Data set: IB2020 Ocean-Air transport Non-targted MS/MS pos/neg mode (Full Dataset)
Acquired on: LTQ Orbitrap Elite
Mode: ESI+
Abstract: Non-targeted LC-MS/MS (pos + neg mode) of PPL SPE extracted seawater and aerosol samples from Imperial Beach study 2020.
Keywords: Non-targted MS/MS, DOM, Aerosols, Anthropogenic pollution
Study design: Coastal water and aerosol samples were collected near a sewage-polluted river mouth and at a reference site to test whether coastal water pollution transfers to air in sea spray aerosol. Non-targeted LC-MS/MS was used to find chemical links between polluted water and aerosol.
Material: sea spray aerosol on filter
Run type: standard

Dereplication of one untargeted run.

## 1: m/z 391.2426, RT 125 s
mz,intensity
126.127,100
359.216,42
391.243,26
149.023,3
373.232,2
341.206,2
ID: Likely formula C18H34N2O7 ([M+H]+, ion C18H35N2O7+). Class: Carboxylic acids and derivatives.
Peak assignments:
- 391.243 C18H35N2O7+ (precursor)
- 359.216 C17H31N2O6+ (CH4O lost)
- 126.127 C8H16N+
Candidates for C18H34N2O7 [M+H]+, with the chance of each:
- 0.20 CCCC1CC(C(=O)NC(C(C)O)C2OC(OC)C(O)C(O)C2O)N(C)C1 (in silico)
- 0.80 not listed

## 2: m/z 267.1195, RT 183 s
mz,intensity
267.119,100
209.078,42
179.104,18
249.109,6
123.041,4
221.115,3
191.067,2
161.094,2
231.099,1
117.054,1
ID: Likely formula C12H20O5 ([M+Na]+, ion C12H20NaO5+).
Peak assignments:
- 267.119 C12H20NaO5+ (precursor)
- 249.109 C12H18NaO4+ (H2O lost)
- 221.115 C11H18NaO3+ (CH2O2 lost)
- 209.078 C9H14NaO4+ (C3H6O lost)
- 191.067 C9H12NaO3+ (C3H8O2 lost)
- 179.104 C9H16NaO2+ (C3H4O3 lost)
- 161.094 C9H14NaO+
- 123.041 C5H8NaO2+

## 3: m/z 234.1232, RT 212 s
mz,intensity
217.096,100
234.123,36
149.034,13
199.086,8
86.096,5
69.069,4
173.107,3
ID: The ion is C12H16N3O2+.
Peak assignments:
- 234.123 C12H16N3O2+ (precursor)
- 217.096 C12H13N2O2+ (NH3 lost)
- 199.086 C12H11N2O+ (H2O + NH3 lost)
- 149.034 C7H5N2O2+ (C5H11N lost)
- 86.096 C5H12N+
- 69.069 C5H9+

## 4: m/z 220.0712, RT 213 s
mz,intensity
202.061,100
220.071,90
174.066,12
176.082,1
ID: Likely formula C10H9N3O3 ([M+H]+, ion C10H10N3O3+).
Peak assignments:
- 220.071 C10H10N3O3+ (precursor)
- 202.061 C10H8N3O2+ (H2O lost)
- 174.066 C9H8N3O+ (CH2O2 lost)

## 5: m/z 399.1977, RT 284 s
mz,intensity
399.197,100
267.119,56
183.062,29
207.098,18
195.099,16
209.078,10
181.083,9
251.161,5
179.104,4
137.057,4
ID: Likely formula C18H32O8 ([M+Na]+, ion C18H32NaO8+).
Peak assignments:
- 399.197 C18H32NaO8+ (precursor)
- 267.119 C12H20NaO5+
- 251.161 C13H24NaO3+
- 209.078 C9H14NaO4+
- 207.098 C10H16NaO3+
- 195.099 C9H16NaO3+
- 183.062 C7H12NaO4+
- 181.083 C8H14NaO3+
- 179.104 C9H16NaO2+
- 137.057 C6H10NaO2+

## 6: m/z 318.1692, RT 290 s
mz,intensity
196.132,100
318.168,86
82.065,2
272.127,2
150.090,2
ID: The ion is C18H24NO4+. Class: Benzene and substituted derivatives.
Peak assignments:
- 318.168 C18H24NO4+ (precursor)
- 196.132 C11H18NO2+

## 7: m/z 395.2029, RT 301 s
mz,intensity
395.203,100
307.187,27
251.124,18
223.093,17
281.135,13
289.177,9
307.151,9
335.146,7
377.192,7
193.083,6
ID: Likely formula C19H32O7 ([M+Na]+, ion C19H32NaO7+).
Peak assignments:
- 395.203 C19H32NaO7+ (precursor)
- 377.192 C19H30NaO6+ (H2O lost)
- 335.146 C16H24NaO6+ (C3H8O lost)
- 307.187 C16H28NaO4+ (C3H4O3 lost)
- 307.151 C15H24NaO5+ (C4H8O2 lost)
- 289.177 C16H26NaO3+
- 281.135 C13H22NaO5+
- 251.124 C12H20NaO4+
- 223.093 C10H16NaO4+
- 193.083 C9H14NaO3+

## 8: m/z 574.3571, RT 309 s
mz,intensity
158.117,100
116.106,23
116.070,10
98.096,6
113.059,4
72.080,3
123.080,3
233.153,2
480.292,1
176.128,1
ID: The ion is C29H52NO10+. Class: Organooxygen compounds.
Peak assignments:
- 158.117 C8H16NO2+
- 116.106 C6H14NO+
- 116.070 C5H10NO2+
- 98.096 C6H12N+

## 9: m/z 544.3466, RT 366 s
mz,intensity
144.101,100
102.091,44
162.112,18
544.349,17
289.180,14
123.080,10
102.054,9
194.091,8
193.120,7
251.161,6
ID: Likely formula C28H49NO9 ([M+H]+, ion C28H50NO9+). Class: Organooxygen compounds.
Peak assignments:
- 544.349 C28H50NO9+ (precursor)
- 289.180 C21H23N+•
- 162.112 C7H16NO3+
- 144.101 C7H14NO2+
- 123.080 C8H11O+
- 102.091 C5H12NO+
- 102.054 C4H8NO2+
Candidates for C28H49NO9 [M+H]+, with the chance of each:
- 0.11 CCC(O)C(C)(O)C1OC(=O)C(C)C(O)C(C)C(OC2OC(C)CC(NC)C2O)C2(C)CC(C)=C(O2)C1C
- 0.07 CCC1OC(=O)C(C)C(O)C(C)C(OC2OC(C)CC(NC)C2O)C2(C)CC(C)C3(O2)OC1(C)C(O)C3C (in silico)
- 0.04 CCC1OC(=O)C(C)C(O)C(C)C(OC2OC(C)CC(NC)C2O)C2(C)CC(C)=C(O2)C(C)C(O)C1(C)O (in silico)
- 0.78 not listed

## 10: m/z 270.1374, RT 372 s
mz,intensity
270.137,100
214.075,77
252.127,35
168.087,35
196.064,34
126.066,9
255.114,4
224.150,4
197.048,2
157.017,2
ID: Likely formula C11H19N5OS ([M+H]+, ion C11H20N5OS+). Class: Triazines.
Peak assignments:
- 270.137 C11H20N5OS+ (precursor)
- 252.127 C11H18N5S+ (H2O lost)
- 224.150 C10H18N5O+ (CH2S lost)
- 214.075 C7H12N5OS+ (C4H8 lost)
- 196.064 C7H10N5S+ (C4H10O lost)
- 168.087 C6H10N5O+
- 126.066 C5H8N3O+
Candidates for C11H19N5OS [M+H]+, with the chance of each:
- 0.49 CS(=O)c1nc(NC2CC2)nc(NC(C)(C)C)n1
- 0.51 not listed

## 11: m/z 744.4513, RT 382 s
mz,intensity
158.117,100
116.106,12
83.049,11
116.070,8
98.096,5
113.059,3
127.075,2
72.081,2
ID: The ion is C38H66NO13+. Class: Organooxygen compounds.
Peak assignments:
- 158.117 C8H16NO2+
- 116.106 C6H14NO+
- 116.070 C5H10NO2+
- 98.096 C6H12N+
- 83.049 C5H7O+

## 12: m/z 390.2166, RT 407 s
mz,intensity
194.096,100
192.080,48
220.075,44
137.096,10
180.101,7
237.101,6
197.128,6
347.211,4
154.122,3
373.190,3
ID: Likely formula C24H27N3O2 ([M+H]+, ion C24H28N3O2+). Class: Benzazepines.
Peak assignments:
- 237.101 C15H13N2O+
- 220.075 C15H10NO+
- 197.128 C10H17N2O2+
- 194.096 C14H12N+
- 192.080 C14H10N+
- 180.101 C10H14NO2+
- 137.096 C9H13O+

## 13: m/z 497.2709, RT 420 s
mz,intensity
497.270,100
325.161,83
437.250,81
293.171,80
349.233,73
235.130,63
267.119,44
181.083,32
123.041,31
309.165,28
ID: Likely formula C24H42O9 ([M+Na]+, ion C24H42NaO9+).
Peak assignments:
- 497.270 C24H42NaO9+ (precursor)
- 437.250 C22H38NaO7+ (C2H4O2 lost)
- 349.233 C19H34NaO4+
- 325.161 C15H26NaO6+
- 309.165 C15H26NaO5+
- 293.171 C15H26NaO4+
- 267.119 C12H20NaO5+
- 235.130 C12H20NaO3+
- 181.083 C8H14NaO3+
- 123.041 C5H8NaO2+

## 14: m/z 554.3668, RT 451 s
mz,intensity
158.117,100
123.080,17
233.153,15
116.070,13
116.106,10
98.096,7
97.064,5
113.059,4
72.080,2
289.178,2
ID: The ion is C30H52NO8+. Class: Organooxygen compounds.
Peak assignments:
- 233.153 C15H21O2+
- 158.117 C8H16NO2+
- 123.080 C8H11O+
- 116.106 C6H14NO+
- 116.070 C5H10NO2+
- 113.059 C6H9O2+
- 98.096 C6H12N+
- 97.064 C6H9O+

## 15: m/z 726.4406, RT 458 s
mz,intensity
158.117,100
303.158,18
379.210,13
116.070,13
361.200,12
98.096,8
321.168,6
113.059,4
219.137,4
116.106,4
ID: The ion is C38H64NO12+. Class: Organooxygen compounds.
Peak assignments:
- 379.210 C21H31O6+
- 361.200 C21H29O5+
- 321.168 C18H25O5+
- 303.158 C18H23O4+
- 219.137 C14H19O2+
- 158.117 C8H16NO2+
- 116.070 C5H10NO2+
- 113.059 C6H9O2+
- 98.096 C6H12N+

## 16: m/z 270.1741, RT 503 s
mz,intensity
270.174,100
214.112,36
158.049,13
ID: Likely formula C12H23N5S ([M+H]+, ion C12H24N5S+). Class: Triazines.
Peak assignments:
- 270.174 C12H24N5S+ (precursor)
- 214.112 C8H16N5S+ (C4H8 lost)
Candidates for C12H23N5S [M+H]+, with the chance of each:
- 0.45 CSc1nc(NC(C)(C)C)nc(NC(C)(C)C)n1
- 0.55 not listed

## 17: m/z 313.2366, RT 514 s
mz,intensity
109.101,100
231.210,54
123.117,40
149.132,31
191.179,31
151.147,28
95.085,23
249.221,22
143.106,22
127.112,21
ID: Likely formula C18H32O4 ([M+H]+, ion C18H33O4+).
Peak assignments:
- 249.221 C17H29O+ (CH2O2 + H2O lost)
- 231.210 C17H27+ (CH6O4 lost)
- 191.179 C14H23+
- 151.147 C11H19+
- 149.132 C11H17+
- 143.106 C8H15O2+
- 127.112 C8H15O+
- 123.117 C9H15+
- 109.101 C8H13+
- 95.085 C7H11+

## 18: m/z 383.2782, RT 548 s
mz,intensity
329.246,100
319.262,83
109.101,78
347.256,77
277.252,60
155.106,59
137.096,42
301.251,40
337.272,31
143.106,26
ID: Likely formula C22H38O5 ([M+H]+, ion C22H39O5+).
Peak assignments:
- 347.256 C22H35O3+ (2 H2O lost)
- 337.272 C21H37O3+ (CH2O2 lost)
- 329.246 C22H33O2+ (3 H2O lost)
- 319.262 C21H35O2+ (CH2O2 + H2O lost)
- 301.251 C21H33O+ (CH6O4 lost)
- 277.252 C19H33O+
- 155.106 C9H15O2+
- 143.106 C8H15O2+
- 137.096 C9H13O+
- 109.101 C8H13+

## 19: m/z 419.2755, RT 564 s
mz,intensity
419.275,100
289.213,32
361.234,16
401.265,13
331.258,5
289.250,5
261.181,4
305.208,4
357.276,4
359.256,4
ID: Likely formula C23H40O5 ([M+Na]+, ion C23H40NaO5+).
Peak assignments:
- 419.275 C23H40NaO5+ (precursor)
- 401.265 C23H38NaO4+ (H2O lost)
- 361.234 C20H34NaO4+ (C3H6O lost)
- 359.256 C23H35O3+ (H5NaO2 lost)
- 357.276 C22H38NaO2+ (CH2O3 lost)
- 305.208 C17H30NaO3+
- 289.250 C18H34NaO+
- 289.213 C17H30NaO2+
- 261.181 C15H26NaO2+

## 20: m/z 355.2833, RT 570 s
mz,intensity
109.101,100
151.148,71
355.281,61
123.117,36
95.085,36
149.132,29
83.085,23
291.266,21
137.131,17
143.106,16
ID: Likely formula C21H38O4 ([M+H]+, ion C21H39O4+).
Peak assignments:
- 355.281 C21H39O4+ (precursor)
- 291.266 C20H35O+ (CH2O2 + H2O lost)
- 151.148 C11H19+
- 149.132 C11H17+
- 143.106 C8H15O2+
- 137.131 C10H17+
- 123.117 C9H15+
- 109.101 C8H13+
- 95.085 C7H11+
- 83.085 C6H11+

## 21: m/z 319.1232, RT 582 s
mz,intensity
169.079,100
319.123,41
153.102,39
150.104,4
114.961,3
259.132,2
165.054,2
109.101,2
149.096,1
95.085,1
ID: Best structure, with high confidence: Tebupirimfos, CCOP(=S)(Oc1cnc(C(C)(C)C)nc1)OC(C)C (C13H23N2O3PS, [M+H]+). Class: Carboxylic acids and derivatives.
Peak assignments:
- 319.123 C13H24N2O3PS+ (precursor)
- 169.079 C8H13N2S+
Candidates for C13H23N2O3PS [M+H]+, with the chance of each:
- 0.97 Tebupirimfos, CCOP(=S)(Oc1cnc(C(C)(C)C)nc1)OC(C)C
- 0.03 not listed

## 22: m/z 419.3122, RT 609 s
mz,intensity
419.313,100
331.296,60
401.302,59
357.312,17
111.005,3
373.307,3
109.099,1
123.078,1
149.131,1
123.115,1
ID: Likely formula C24H44O4 ([M+Na]+, ion C24H44NaO4+).
Peak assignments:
- 419.313 C24H44NaO4+ (precursor)
- 401.302 C24H42NaO3+ (H2O lost)
- 373.307 C23H42NaO2+ (CH2O2 lost)
- 357.312 C23H42NaO+ (CH2O3 lost)
- 331.296 C21H40NaO+ (C3H4O3 lost)
- 111.005 C3H4NaO3+

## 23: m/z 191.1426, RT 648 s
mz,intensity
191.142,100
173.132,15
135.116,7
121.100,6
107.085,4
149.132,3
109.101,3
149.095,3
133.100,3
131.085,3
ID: The ion is C13H19O+.
Peak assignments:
- 191.142 C13H19O+ (precursor)
- 173.132 C13H17+ (H2O lost)
- 149.132 C11H17+ (C2H2O lost)
- 149.095 C10H13O+ (C3H6 lost)
- 135.116 C10H15+ (C3H4O lost)
- 133.100 C10H13+ (C3H6O lost)
- 131.085 C10H11+ (C3H8O lost)
- 121.100 C9H13+ (C4H6O lost)
- 109.101 C8H13+ (C5H6O lost)
- 107.085 C8H11+ (C5H8O lost)

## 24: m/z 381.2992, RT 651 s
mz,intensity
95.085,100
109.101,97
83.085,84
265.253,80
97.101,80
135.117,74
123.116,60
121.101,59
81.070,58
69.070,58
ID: The ion is C23H41O4+.
Peak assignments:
- 135.117 C10H15+
- 123.116 C9H15+
- 121.101 C9H13+
- 109.101 C8H13+
- 97.101 C7H13+
- 95.085 C7H11+
- 83.085 C6H11+
- 81.070 C6H9+
- 69.070 C5H9+

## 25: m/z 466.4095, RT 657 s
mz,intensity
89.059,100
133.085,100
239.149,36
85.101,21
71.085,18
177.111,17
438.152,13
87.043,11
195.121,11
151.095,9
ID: Likely formula C25H52O6 ([M+NH4]+, ion C25H56NO6+). Class: Organooxygen compounds.
Peak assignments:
- 239.149 C10H23O6+
- 195.121 C8H19O5+
- 151.095 C6H15O4+
- 87.043 C4H7O2+
- 85.101 C6H13+
- 71.085 C5H11+
Candidates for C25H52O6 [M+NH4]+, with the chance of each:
- 0.53 CCCCCCCCCCCCCCCOCCOCCOCCOCCOCCO
- 0.47 not listed

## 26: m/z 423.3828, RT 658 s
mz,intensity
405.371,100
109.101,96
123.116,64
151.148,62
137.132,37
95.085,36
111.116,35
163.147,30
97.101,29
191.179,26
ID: The ion is C27H51O3+.
Peak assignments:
- 405.371 C27H49O2+ (H2O lost)
- 191.179 C14H23+
- 163.147 C12H19+
- 151.148 C11H19+
- 137.132 C10H17+
- 123.116 C9H15+
- 111.116 C8H15+
- 109.101 C8H13+
- 97.101 C7H13+
- 95.085 C7H11+
